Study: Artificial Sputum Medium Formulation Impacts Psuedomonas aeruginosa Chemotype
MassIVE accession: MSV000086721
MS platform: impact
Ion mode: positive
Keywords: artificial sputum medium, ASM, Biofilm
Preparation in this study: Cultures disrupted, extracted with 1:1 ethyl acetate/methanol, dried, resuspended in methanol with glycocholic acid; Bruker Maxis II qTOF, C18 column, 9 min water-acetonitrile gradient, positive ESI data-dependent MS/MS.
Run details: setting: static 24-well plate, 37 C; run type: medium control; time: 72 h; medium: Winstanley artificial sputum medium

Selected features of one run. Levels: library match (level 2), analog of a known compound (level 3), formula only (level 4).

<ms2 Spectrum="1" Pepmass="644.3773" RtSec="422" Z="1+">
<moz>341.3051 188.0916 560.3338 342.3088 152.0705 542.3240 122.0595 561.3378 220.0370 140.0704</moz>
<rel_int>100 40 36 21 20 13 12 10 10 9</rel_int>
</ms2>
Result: Likely formula C29H58NO12P ([M+H]+, ion C29H59NO12P+). Likely class: Glycerophospholipids.
Peak formulas, by exact mass: 122.0595 = C7H8NO+ | 140.0704 = C7H10NO2+ | 152.0705 = C8H10NO2+ | 188.0916 = C8H14NO4+ | 220.0370 = C7H11NO5P+ | 341.3051 = C21H41O3+ | 542.3240 = C28H49NO7P+ | 560.3338 = C28H51NO8P+ loss of CH8O4
Structure candidates for C29H58NO12P [M+H]+, most likely first: 32% CCCCCCCCCCCCCCCCCC(=O)OCC(O)COP(=O)(O)OCCNCC1(O)OCC(O)C(O)C1O | 17% CCCCCCCCCCCCCCCCCC(=O)OC(CO)COP(=O)(O)OCCNCC1(O)OCC(O)C(O)C1O | 51% something else

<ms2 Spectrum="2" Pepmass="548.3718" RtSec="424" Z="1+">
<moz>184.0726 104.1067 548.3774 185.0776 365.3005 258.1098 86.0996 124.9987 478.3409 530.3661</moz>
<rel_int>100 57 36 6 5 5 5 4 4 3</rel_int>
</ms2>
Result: Fragments are those of a lysophosphatidylcholine. Mass fits LPC 20:2, C28H54NO7P, as [M+H]+.
Peak formulas, by exact mass: 104.1067 = C5H14NO+ | 124.9987 = C2H6O4P+ | 184.0726 = C5H15NO4P+ | 258.1098 = C8H21NO6P+

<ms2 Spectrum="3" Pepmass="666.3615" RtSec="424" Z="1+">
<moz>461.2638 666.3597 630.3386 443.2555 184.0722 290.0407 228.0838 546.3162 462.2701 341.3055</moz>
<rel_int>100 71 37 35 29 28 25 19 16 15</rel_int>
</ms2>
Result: Likely formula C29H58NO12P ([M+Na]+, ion C29H58NNaO12P+). Likely class: Glycerophospholipids.
Peak formulas, by exact mass: 228.0838 = C8H15NNaO5+ | 341.3055 = C21H41O3+ | 666.3597 = precursor
Structure candidates for C29H58NO12P [M+Na]+, most likely first: 11% CCCCCCCCCCCCCCCCCC(=O)OCC(O)COP(=O)(O)OCCNCC1(O)OCC(O)C(O)C1O | 5% CCCCCCCCCCCCCCCCCC(=O)OCC(O)COP(=O)(O)OCCNC1OC(CO)C(O)C(O)C1O (in silico) | 4% CCCCCCCCCCCCCCCCCC(=O)OC(CO)COP(=O)(O)OCCNCC1(O)OCC(O)C(O)C1O | 80% something else

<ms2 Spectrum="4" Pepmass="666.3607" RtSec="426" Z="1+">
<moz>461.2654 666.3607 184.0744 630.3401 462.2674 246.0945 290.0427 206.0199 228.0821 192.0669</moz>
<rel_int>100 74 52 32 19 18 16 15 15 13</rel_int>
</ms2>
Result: Likely formula C29H58NO12P ([M+Na]+, ion C29H58NNaO12P+).
Peak formulas, by exact mass: 184.0744 = C12H10NO+ | 246.0945 = C8H17NNaO6+ | 666.3607 = precursor
Structure candidates for C29H58NO12P [M+Na]+, most likely first: 11% CCCCCCCCCCCCCCCCCC(=O)OCC(O)COP(=O)(O)OCCNCC1(O)OCC(O)C(O)C1O | 5% CCCCCCCCCCCCCCCCCC(=O)OCC(O)COP(=O)(O)OCCNC1OC(CO)C(O)C(O)C1O (in silico) | 4% CCCCCCCCCCCCCCCCCC(=O)OC(CO)COP(=O)(O)OCCNCC1(O)OCC(O)C(O)C1O | 80% something else

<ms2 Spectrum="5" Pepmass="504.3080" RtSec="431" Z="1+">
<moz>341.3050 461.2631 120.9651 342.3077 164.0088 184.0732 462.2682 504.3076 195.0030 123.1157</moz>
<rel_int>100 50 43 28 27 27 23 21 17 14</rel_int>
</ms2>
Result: Composition C23H48NNaO7P+; not identified further. Likely class: Glycerophospholipids.
Peak formulas, by exact mass: 123.1157 = C9H15+ | 164.0088 = C2H8NNaO4P+ | 195.0030 = C3H9NaO6P+ | 341.3050 = C21H41O3+ | 461.2631 = C21H43NaO7P+ loss of C2H5N | 504.3076 = precursor

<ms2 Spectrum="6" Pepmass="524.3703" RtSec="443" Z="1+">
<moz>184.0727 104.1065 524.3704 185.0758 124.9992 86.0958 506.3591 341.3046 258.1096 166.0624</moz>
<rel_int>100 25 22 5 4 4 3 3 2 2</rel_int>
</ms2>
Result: LPC 18:0, C26H54NO7P, [M+H]+; lysophosphatidylcholine by its class-specific fragments. Branching and the place of the chain on the backbone are not determined.
Peak formulas, by exact mass: 86.0958 = C5H12N+ | 104.1065 = C5H14NO+ | 124.9992 = C2H6O4P+ | 184.0727 = C5H15NO4P+ | 524.3704 = precursor

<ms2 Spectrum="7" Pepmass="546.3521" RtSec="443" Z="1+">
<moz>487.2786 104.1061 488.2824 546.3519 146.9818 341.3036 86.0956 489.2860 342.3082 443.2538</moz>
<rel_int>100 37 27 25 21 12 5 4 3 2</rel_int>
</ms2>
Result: [M+Na]+ of LPC 18:0, C26H54NO7P; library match, given at the level the spectrum supports.
Peak formulas, by exact mass: 86.0956 = C5H12N+ | 104.1061 = C5H14NO+ | 146.9818 = C2H5NaO4P+ | 341.3036 = C21H41O3+ | 487.2786 = C23H45NaO7P+ loss of C3H9N | 546.3519 = precursor

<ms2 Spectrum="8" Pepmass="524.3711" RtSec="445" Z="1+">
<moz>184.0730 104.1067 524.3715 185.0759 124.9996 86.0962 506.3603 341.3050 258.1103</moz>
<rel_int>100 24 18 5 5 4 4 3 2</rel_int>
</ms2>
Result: lysophosphatidylcholine; LPC 18:0; C26H54NO7P; [M+H]+.
Peak formulas, by exact mass: 86.0962 = C5H12N+ | 104.1067 = C5H14NO+ | 124.9996 = C2H6O4P+ | 184.0730 = C5H15NO4P+ | 524.3715 = precursor

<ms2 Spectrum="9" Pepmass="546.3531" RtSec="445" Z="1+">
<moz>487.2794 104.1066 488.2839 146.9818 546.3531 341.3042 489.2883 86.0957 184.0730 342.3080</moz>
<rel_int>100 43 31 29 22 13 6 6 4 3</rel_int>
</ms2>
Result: LPC 18:0, C26H54NO7P, [M+Na]+ (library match).
Peak formulas, by exact mass: 86.0957 = C5H12N+ | 104.1066 = C5H14NO+ | 146.9818 = C2H5NaO4P+ | 341.3042 = C21H41O3+ | 487.2794 = C23H45NaO7P+ loss of C3H9N | 546.3531 = precursor

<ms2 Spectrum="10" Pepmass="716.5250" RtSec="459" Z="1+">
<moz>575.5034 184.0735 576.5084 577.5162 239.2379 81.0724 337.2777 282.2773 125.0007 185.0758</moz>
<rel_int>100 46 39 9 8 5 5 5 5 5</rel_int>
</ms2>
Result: Composition C39H75NO8P+; not identified further. Likely class: Glycerophospholipids.
Peak formulas, by exact mass: 184.0735 = C5H15NO4P+ | 282.2773 = C18H36NO+ | 575.5034 = C37H67O4+ | 577.5162 = C37H69O4+

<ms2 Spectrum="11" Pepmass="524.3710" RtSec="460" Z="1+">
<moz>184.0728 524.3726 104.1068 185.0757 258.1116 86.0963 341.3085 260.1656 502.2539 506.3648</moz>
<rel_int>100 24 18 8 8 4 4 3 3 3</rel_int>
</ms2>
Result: Fragments are those of a lysophosphatidylcholine. Mass fits LPC 18:0, C26H54NO7P, as [M+H]+. Branching and the place of the chain on the backbone are not determined.
Peak formulas, by exact mass: 104.1068 = C5H14NO+ | 184.0728 = C5H15NO4P+ | 524.3726 = precursor

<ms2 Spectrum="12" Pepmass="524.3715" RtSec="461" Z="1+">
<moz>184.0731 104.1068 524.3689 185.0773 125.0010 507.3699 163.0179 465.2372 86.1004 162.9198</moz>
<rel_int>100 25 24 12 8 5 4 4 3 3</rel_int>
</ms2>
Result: Fragments are those of a lysophosphatidylcholine. Mass fits LPC 18:0, C26H54NO7P, as [M+H]+.
Peak formulas, by exact mass: 104.1068 = C5H14NO+ | 184.0731 = C5H15NO4P+ | 524.3689 = precursor
